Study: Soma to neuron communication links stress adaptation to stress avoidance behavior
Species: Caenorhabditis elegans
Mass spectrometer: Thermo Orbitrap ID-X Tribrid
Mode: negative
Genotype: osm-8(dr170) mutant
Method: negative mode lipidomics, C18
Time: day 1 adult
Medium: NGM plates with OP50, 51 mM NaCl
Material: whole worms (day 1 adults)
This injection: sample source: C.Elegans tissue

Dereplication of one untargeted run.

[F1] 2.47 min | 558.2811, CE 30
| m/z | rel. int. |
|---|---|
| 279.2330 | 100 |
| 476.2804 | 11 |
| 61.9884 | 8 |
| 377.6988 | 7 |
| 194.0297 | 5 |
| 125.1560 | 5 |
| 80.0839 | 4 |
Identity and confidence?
Unknown.

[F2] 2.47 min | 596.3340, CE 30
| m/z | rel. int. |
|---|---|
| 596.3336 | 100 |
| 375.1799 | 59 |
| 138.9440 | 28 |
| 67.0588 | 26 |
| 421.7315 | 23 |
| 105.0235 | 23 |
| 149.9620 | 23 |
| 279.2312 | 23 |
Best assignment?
Unassigned.

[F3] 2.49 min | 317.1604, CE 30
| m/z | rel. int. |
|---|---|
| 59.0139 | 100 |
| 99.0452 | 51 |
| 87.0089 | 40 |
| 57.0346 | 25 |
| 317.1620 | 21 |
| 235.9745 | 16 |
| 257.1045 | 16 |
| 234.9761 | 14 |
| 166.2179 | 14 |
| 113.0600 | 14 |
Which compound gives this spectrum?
Composition C15H25O7-; not identified further. (p = 0.92).
Annotated peaks: 57.0346 C3H5O- | 59.0139 C2H3O2- | 87.0089 C3H3O3- | 99.0452 C5H7O2- | 113.0600 C6H9O2- | 317.1620 precursor

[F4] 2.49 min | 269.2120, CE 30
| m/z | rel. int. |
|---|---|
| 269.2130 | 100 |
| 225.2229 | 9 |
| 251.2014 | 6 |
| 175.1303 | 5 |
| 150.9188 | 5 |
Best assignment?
Composition C16H29O3-; not identified further. (p = 0.98).
Ranked candidates for C16H30O3 [M-H]-: 0.09 11-Oxohexadecanoic acid, CCCCCC(=O)CCCCCCCCCC(=O)O | 0.07 4-keto palmitic acid, CCCCCCCCCCCCC(=O)CCC(=O)O | 0.04 9-Oxohexadecanoic acid, CCCCCCCC(=O)CCCCCCCC(=O)O | 0.80 none of these
Annotated peaks: 225.2229 C15H29O- | 251.2014 C16H27O2- | 269.2130 precursor

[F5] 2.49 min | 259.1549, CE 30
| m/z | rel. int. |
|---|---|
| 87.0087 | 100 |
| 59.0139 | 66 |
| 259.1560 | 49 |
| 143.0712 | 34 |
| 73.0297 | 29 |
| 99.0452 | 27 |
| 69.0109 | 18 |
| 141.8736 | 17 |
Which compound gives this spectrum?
Composition C13H23O5-; not identified further. (p = 1.00).
Annotated peaks: 59.0139 C2H3O2- | 73.0297 C3H5O2- | 87.0087 C3H3O3- | 99.0452 C5H7O2- | 143.0712 C7H11O3- | 259.1560 precursor

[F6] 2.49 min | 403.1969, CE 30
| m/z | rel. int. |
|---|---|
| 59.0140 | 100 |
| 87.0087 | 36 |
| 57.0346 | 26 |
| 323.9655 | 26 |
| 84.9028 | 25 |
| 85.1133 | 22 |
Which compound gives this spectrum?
Composition C19H31O9-; not identified further. (p = 0.96).
Annotated peaks: 57.0346 C3H5O- | 59.0140 C2H3O2- | 87.0087 C3H3O3-

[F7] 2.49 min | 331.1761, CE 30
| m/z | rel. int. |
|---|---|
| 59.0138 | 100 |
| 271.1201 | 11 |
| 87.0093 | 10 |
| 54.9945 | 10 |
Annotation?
Composition C16H27O7-; not identified further. (p = 0.98).
Annotated peaks: 59.0138 C2H3O2- | 87.0093 C3H3O3-

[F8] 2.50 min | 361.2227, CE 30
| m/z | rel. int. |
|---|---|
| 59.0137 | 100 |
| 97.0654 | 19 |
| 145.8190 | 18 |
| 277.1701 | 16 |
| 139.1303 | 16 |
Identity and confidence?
Composition C18H33O7-; not identified further. (p = 0.96).
Annotated peaks: 59.0137 C2H3O2- | 97.0654 C6H9O-

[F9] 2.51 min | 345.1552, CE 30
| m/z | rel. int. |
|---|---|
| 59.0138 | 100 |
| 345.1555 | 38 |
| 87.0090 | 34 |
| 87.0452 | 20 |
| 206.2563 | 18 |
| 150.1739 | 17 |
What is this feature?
Composition C16H25O8-; not identified further. (p = 0.90).
Annotated peaks: 59.0138 C2H3O2- | 87.0090 C3H3O3- | 87.0452 C4H7O2- | 345.1555 precursor

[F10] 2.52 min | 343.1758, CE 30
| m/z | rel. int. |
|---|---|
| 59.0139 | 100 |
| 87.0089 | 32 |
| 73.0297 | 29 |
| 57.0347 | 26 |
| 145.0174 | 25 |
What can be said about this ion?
Composition C17H27O7-; not identified further. (p = 0.95).
Annotated peaks: 57.0347 C3H5O- | 59.0139 C2H3O2- | 73.0297 C3H5O2- | 87.0089 C3H3O3-

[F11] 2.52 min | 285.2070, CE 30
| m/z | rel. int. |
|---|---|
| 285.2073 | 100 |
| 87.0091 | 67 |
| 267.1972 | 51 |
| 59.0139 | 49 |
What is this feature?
Composition C16H29O4-; not identified further. (p = 1.00).
Annotated peaks: 59.0139 C2H3O2- | 87.0091 C3H3O3- | 267.1972 C16H27O3- | 285.2073 precursor

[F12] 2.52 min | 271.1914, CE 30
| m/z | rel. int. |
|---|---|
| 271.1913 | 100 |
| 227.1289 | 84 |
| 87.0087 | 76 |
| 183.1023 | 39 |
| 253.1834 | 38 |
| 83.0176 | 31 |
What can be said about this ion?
Composition C15H27O4-; not identified further. (p = 0.99).
Annotated peaks: 87.0087 C3H3O3- | 183.1023 C10H15O3- | 227.1289 C12H19O4- | 271.1913 precursor

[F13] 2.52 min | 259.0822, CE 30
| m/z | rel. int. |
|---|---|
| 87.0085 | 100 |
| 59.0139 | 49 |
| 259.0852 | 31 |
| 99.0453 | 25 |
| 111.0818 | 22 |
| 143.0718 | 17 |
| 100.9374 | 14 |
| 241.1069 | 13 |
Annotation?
Composition C11H15O7-; not identified further. (p = 0.99).
Annotated peaks: 59.0139 C2H3O2- | 87.0085 C3H3O3- | 99.0453 C5H7O2- | 111.0818 C7H11O- | 143.0718 C7H11O3- | 259.0852 precursor

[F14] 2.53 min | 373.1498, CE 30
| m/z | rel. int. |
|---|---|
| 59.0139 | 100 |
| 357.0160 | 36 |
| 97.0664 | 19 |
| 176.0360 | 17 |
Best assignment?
Composition C17H25O9-; not identified further. (p = 0.92).
Annotated peaks: 59.0139 C2H3O2- | 97.0664 C6H9O-

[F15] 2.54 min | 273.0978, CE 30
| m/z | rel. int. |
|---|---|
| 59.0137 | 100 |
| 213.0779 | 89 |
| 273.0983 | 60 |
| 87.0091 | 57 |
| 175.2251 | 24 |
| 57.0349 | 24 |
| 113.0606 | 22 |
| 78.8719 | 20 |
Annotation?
Composition C12H17O7-; not identified further. (p = 0.99).
Annotated peaks: 57.0349 C3H5O- | 59.0137 C2H3O2- | 87.0091 C3H3O3- | 113.0606 C6H9O2- | 273.0983 precursor

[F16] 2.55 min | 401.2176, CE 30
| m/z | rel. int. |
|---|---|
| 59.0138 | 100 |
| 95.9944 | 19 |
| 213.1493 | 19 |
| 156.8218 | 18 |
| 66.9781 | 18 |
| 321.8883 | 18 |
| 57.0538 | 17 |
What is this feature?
Composition C20H33O8-; not identified further. (p = 0.95).
Annotated peaks: 59.0138 C2H3O2- | 213.1493 C12H21O3-

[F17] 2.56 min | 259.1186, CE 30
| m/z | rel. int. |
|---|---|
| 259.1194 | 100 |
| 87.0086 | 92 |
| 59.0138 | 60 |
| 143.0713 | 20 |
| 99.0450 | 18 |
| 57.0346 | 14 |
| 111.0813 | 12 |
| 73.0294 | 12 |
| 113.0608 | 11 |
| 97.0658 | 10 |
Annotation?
Composition C12H19O6-; not identified further. (p = 0.99).
Annotated peaks: 57.0346 C3H5O- | 59.0138 C2H3O2- | 73.0294 C3H5O2- | 87.0086 C3H3O3- | 97.0658 C6H9O- | 99.0450 C5H7O2- | 111.0813 C7H11O- | 113.0608 C6H9O2- | 143.0713 C7H11O3- | 259.1194 precursor

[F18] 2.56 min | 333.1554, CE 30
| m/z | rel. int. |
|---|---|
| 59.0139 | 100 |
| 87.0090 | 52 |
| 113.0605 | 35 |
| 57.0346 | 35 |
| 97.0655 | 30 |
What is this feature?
Composition C15H25O8-; not identified further. (p = 0.98).
Annotated peaks: 57.0346 C3H5O- | 59.0139 C2H3O2- | 87.0090 C3H3O3- | 97.0655 C6H9O- | 113.0605 C6H9O2-

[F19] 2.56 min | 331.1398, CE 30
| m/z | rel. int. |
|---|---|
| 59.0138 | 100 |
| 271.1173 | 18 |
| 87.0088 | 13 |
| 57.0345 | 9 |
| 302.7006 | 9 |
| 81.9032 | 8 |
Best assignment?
Composition C15H23O8-; not identified further. (p = 0.99).
Annotated peaks: 57.0345 C3H5O- | 59.0138 C2H3O2- | 87.0088 C3H3O3-

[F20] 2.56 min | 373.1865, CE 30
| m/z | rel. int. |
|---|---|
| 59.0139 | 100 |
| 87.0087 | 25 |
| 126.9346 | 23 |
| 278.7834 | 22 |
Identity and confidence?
Composition C18H29O8-; not identified further. (p = 0.90).
Annotated peaks: 59.0139 C2H3O2- | 87.0087 C3H3O3-

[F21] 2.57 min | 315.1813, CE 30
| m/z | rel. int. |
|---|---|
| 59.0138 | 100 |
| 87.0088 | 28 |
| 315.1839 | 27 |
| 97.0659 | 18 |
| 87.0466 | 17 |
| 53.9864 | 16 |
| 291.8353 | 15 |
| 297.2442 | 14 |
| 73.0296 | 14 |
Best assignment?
Composition C16H27O6-; not identified further. (p = 0.99).
Annotated peaks: 59.0138 C2H3O2- | 73.0296 C3H5O2- | 87.0088 C3H3O3- | 97.0659 C6H9O- | 315.1839 precursor

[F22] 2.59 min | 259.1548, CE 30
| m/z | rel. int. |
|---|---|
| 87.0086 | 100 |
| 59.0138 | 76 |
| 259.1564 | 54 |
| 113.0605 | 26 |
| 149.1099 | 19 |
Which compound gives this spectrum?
Composition C13H23O5-; not identified further. (p = 0.99).
Annotated peaks: 59.0138 C2H3O2- | 87.0086 C3H3O3- | 113.0605 C6H9O2- | 259.1564 precursor

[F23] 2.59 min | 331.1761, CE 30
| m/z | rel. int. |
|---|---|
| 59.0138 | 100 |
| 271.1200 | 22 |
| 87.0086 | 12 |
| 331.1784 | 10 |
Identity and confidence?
Composition C16H27O7-; not identified further. (p = 0.98).
Annotated peaks: 59.0138 C2H3O2- | 87.0086 C3H3O3- | 331.1784 precursor

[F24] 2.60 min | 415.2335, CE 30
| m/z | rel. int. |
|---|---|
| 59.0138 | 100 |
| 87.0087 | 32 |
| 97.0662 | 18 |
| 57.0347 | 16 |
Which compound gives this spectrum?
Composition C21H35O8-; not identified further. (p = 0.99).
Annotated peaks: 57.0347 C3H5O- | 59.0138 C2H3O2- | 87.0087 C3H3O3- | 97.0662 C6H9O-

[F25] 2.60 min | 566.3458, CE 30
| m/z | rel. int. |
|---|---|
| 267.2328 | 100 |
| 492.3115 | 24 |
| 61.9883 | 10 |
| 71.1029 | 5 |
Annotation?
Composition C27H53NO9P-; not identified further. (p = 1.00).
Annotated peaks: 267.2328 C17H31O2-

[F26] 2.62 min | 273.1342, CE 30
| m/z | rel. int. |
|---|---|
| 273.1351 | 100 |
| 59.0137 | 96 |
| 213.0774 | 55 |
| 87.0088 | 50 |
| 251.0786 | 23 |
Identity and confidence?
Composition C13H21O6-; not identified further. (p = 0.99).
Annotated peaks: 59.0137 C2H3O2- | 87.0088 C3H3O3- | 213.0774 C10H13O5- | 273.1351 precursor

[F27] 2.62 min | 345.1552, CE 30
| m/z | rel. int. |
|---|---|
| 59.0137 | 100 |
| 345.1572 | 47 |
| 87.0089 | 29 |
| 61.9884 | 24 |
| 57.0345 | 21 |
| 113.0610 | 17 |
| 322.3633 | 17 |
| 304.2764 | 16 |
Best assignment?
Composition C16H25O8-; not identified further. (p = 0.97).
Annotated peaks: 57.0345 C3H5O- | 59.0137 C2H3O2- | 87.0089 C3H3O3- | 113.0610 C6H9O2- | 345.1572 precursor

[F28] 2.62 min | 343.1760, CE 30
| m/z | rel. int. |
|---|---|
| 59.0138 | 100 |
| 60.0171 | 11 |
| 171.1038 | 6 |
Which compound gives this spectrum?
Composition C17H27O7-; not identified further. (p = 0.90).
Annotated peaks: 59.0138 C2H3O2-

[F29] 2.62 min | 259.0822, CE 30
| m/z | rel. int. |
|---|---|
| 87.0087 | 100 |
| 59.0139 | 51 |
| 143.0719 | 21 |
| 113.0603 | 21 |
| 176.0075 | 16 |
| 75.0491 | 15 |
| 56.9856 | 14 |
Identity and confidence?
Composition C11H15O7-; not identified further. (p = 0.99).
Annotated peaks: 59.0139 C2H3O2- | 87.0087 C3H3O3- | 113.0603 C6H9O2- | 143.0719 C7H11O3-

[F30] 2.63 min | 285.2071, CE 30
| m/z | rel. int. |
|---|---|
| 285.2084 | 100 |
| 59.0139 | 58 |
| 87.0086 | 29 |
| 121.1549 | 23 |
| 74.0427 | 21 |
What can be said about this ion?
Composition C16H29O4-; not identified further. (p = 0.92).
Annotated peaks: 59.0139 C2H3O2- | 87.0086 C3H3O3- | 285.2084 precursor
